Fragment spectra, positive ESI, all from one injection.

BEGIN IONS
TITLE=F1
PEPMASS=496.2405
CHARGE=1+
70.065 100 C4H8N+
72.081 4
84.045 3
84.080 8 C5H10N+
86.096 5 C5H12N+
89.885 3
110.071 5 C5H8N3+
127.086 54 C6H11N2O+
129.102 6
136.062 11 C5H6N5+
155.081 22 C7H11N2O2+
199.108 4 C9H15N2O3+
227.102 9 C10H15N2O4+
252.134 4
300.001 4
342.165 6 C15H24N3O6+
381.172 15
496.237 8 C22H34N5O8+ precursor
END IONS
C22H34N5O8+; most likely C22H33N5O8 as [M+H]+. No structure assigned. Class: Polypeptides. Eluted at 3.3 min.
Chance of each structure for C22H33N5O8 [M+H]+: NCC(=O)N1CCCC1C(=O)N1CCCC1C(=O)NC(CCC(=O)O)C(=O)N1CCCC1C(=O)O (in silico) (0.20); not listed (0.80)

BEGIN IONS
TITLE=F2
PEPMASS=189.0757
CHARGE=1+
55.054 13 C4H7+
69.033 22 C4H5O+
79.054 11 C6H7+
83.049 15 C5H7O+
97.101 6
107.049 7 C7H7O+ (loss of CH6O4)
111.044 51 C6H7O2+ (loss of C2H6O3)
118.065 9
119.069 6
125.096 5
129.054 100 C6H9O3+ (loss of C2H4O2)
135.044 8 C8H7O2+ (loss of 3 H2O)
146.060 7
147.064 4
153.054 5 C8H9O3+ (loss of 2 H2O)
171.065 6 C8H11O4+ (loss of H2O)
END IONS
C8H13O5+; most likely C8H12O5 as [M+H]+. No structure assigned. Eluted at 3.2 min.
Chance of each structure for C8H12O5 [M+H]+: 2-[(2S,5R)-5-(carboxymethyl)oxolan-2-yl]acetic acid, O=C(O)CC1CCC(CC(=O)O)O1 (0.41); not listed (0.59)

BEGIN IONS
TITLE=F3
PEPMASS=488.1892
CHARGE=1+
52.044 3
70.065 40 C4H8N+
72.081 19 C4H10N+
80.044 3
84.044 5 C4H6NO+
84.081 42 C5H10N+
86.096 36 C5H12N+
89.974 3
114.080 4
120.044 18 C7H6NO+
129.102 48
148.098 4
152.057 5 C5H6N5O+
162.079 5
166.072 29 C6H8N5O+
180.088 13 C7H10N5O+
183.149 4 C10H19N2O+
218.151 8
222.098 70 C9H12N5O2+
299.124 9
313.140 5
317.134 9
341.135 100
379.918 4
END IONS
C21H26N7O7+; most likely C21H25N7O7 as [M+H]+. No structure assigned. Eluted at 3.2 min.
Chance of each structure for C21H25N7O7 [M+H]+: CC(=O)N1c2c(nc(N)[nH]c2=O)NCC1CNc1ccc(C(=O)NC(CCC(=O)O)C(=O)O)cc1 (0.45); Nc1nc2c(c(=O)[nH]1)N(C=O)C(CCNc1ccc(C(=O)NC(CCC(=O)O)C(=O)O)cc1)CN2 (0.08); CC(=O)Nc1nc2c(c(=O)[nH]1)NC(CNc1ccc(C(=O)NC(CCC(=O)O)C(=O)O)cc1)CN2 (in silico) (0.05); not listed (0.42)

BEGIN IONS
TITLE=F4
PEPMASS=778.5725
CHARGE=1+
55.055 8 C4H7+
57.034 26 C3H5O+
57.070 75 C4H9+
67.032 5
67.054 9 C5H7+
71.086 57 C5H11+
79.054 12 C6H7+
85.101 37 C6H13+
91.066 8
93.070 7 C7H9+
99.116 8 C7H15+
119.086 9 C9H11+
145.138 6
183.212 6
184.073 11 C5H15NO4P+
235.801 7
252.172 7 C11H27NO3P+
274.924 8
637.554 100 C43H73O3+
672.272 8
END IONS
Ion formula C45H81NO7P+; adduct and structure open. Class: Glycerophospholipids. Eluted at 8.6 min.

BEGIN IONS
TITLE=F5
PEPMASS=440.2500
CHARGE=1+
70.065 100 C4H8N+
86.096 6 C5H12N+
127.087 49 C6H11N2O+
155.081 27 C7H11N2O2+
188.141 4
232.834 4
252.135 5
286.176 8 C13H24N3O4+
317.866 4
383.229 4 C18H31N4O5+ (loss of C2H3NO)
440.251 18 C20H34N5O6+ precursor
END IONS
C20H34N5O6+; most likely C20H33N5O6 as [M+H]+. No structure assigned. Class: Polypeptides. Eluted at 3.8 min.
Chance of each structure for C20H33N5O6 [M+H]+: CCC(C)C(NC(=O)C1CCCN1C(=O)C1CCCN1C(=O)CN)C(=O)NCC(=O)O (in silico) (0.08); CC(C)CC(NC(=O)C1CCCN1C(=O)C1CCCN1C(=O)CN)C(=O)NCC(=O)O (in silico) (0.04); not listed (0.88)

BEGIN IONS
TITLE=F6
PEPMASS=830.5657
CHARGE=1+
86.096 56 C5H12N+
109.878 7
125.000 24 C2H6O4P+
184.073 100 C5H15NO4P+
464.661 6
END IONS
PC 40:8, C48H80NO8P, [M+H]+; phosphatidylcholine by its class-specific fragments. Only the total of carbons and double bonds is known. Eluted at 9.9 min.

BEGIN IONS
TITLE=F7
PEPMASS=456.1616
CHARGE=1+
70.065 5 C4H8N+
80.116 3
84.098 3
93.045 3 C5H5N2+
97.020 3
132.087 3
282.122 9 C14H14N6O+•
326.136 7 C15H16N7O2+
327.118 8 C12H17N5O6+•
410.157 16 C19H20N7O4+ (loss of CH2O2)
412.172 47 C19H22N7O4+ (loss of CO2)
456.161 100 C20H22N7O6+ precursor
END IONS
Ion formula C20H22N7O6+; adduct and structure open. Class: Pteridines and derivatives. Eluted at 2.9 min.
Chance of each structure for C20H23N7O7 [M+H-H2O]+: Folinic acid, Nc1nc(=O)c2c([nH]1)NCC(CNc1ccc(C(=O)NC(CCC(=O)O)C(=O)O)cc1)N2C=O (0.30); not listed (0.70)

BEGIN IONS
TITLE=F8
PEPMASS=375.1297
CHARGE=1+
57.034 4 C3H5O+
61.029 5 C2H5O2+
69.033 3 C4H5O+
73.028 8 C3H5O2+
85.028 3
97.028 5 C5H5O2+
115.039 4 C5H7O3+
145.076 3 C9H9N2+
172.087 40 C10H10N3+
186.102 3 C11H12N3+
198.066 6 C11H8N3O+
200.081 3
213.089 4
216.076 19 C11H10N3O2+
243.087 100 C12H11N4O2+
285.098 4
357.119 26 C17H17N4O5+ (loss of H2O)
375.129 100 C17H19N4O6+ precursor
END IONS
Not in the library, but it fragments like Riboflavin (Cc1cc2nc3c(=O)[nH]c(=O)nc-3n(CC(O)C(O)C(O)CO)c2cc1C) offset by -2.0157 = -H2. That gives C17H18N4O6 ([M+H]+). The scaffold is a hypothesis. Eluted at 3.9 min.

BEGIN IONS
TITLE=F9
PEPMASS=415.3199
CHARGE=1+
55.054 8 C4H7+
67.054 7 C5H7+
69.070 6 C5H9+
79.054 9 C6H7+
81.070 22 C6H9+
83.085 4 C6H11+
91.054 11 C7H7+
91.067 8
93.070 15 C7H9+
95.085 17 C7H11+
97.101 8
105.070 10 C8H9+
107.086 16 C8H11+
109.101 13 C8H13+
117.070 7 C9H9+
119.085 100 C9H11+
121.101 7 C9H13+
123.116 6 C9H15+
131.086 11 C10H11+
133.101 14 C10H13+
135.117 11 C10H15+
145.101 22 C11H13+
147.117 13 C11H15+
159.117 14 C12H15+
161.133 6 C12H17+
171.117 9 C13H15+
173.133 6 C13H17+
185.132 9 C14H17+
199.148 8 C15H19+
213.164 12 C16H21+
215.181 5
227.180 5 C17H23+
239.180 9
379.298 6
397.309 96 C27H41O2+ (loss of H2O)
415.320 33 C27H43O3+ precursor
END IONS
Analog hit: a known compound | CCOC(=O)CCC(C)C1CCC2C3CCC4CC(O)CCC4(C)C3CC(O)C12C | [M+H-H2O]+ | delta +12.0000 | +C. That gives C27H43O3+. The scaffold is a hypothesis. Eluted at 7.0 min.

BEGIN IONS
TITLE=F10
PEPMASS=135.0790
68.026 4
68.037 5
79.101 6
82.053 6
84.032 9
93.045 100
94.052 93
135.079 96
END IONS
Unknown. Eluted at 9.2 min.

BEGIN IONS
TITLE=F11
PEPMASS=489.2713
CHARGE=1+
56.988 5
70.065 100 C4H8N+
86.096 11 C5H12N+
92.034 5 C2H6NO3+
107.971 7
136.076 22
183.950 6
229.154 18 C11H21N2O3+
233.128 16 C13H17N2O2+
261.123 16 C14H17N2O3+
326.206 14 C16H28N3O4+
END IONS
C25H37N4O6+; most likely C25H36N4O6 as [M+H]+. No structure assigned. Class: Polypeptides. Eluted at 4.1 min.
Chance of each structure for C25H36N4O6 [M+H]+: CCC(C)C(NC(=O)C1CCCN1C(=O)C1CCCN1C(=O)C(N)Cc1ccc(O)cc1)C(=O)O (in silico) (0.11); CC(C)CC(NC(=O)C1CCCN1C(=O)C1CCCN1C(=O)C(N)Cc1ccc(O)cc1)C(=O)O (in silico) (0.04); not listed (0.85)

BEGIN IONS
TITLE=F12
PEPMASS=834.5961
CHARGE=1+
57.070 14 C4H9+
60.081 7 C3H10N+
67.054 15 C5H7+
71.073 12
71.086 7 C5H11+
79.054 12 C6H7+
81.070 14 C6H9+
83.085 5 C6H11+
86.096 100 C5H12N+
91.054 5 C7H7+
93.070 15 C7H9+
95.085 10 C7H11+
103.134 5
109.101 7 C8H13+
125.000 23 C2H6O4P+
146.982 66
184.073 89 C5H15NO4P+
255.995 5
651.532 45
775.523 39 C45H76O8P+ (loss of C3H9N)
834.597 49 C48H85NO8P+ precursor
END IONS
Lipid PC 40:6 (C48H84NO8P, [M+H]+); chains and positions are not fixed. Eluted at 9.1 min.

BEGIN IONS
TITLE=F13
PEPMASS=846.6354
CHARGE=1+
86.096 25 C5H12N+
119.009 5
125.000 14 C2H6O4P+
146.842 5
184.073 100 C5H15NO4P+
220.897 5
742.559 6
END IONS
Level 3: PC O-42:7 | C50H88NO7P | [M+H]+. Eluted at 9.5 min.

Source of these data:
Source: Mus musculus
Mass spectrometer: Q Exactive
Sample metadata: material: liver; extract: 70% methanol
Title: BAAT knockout mouse metabolome
Repository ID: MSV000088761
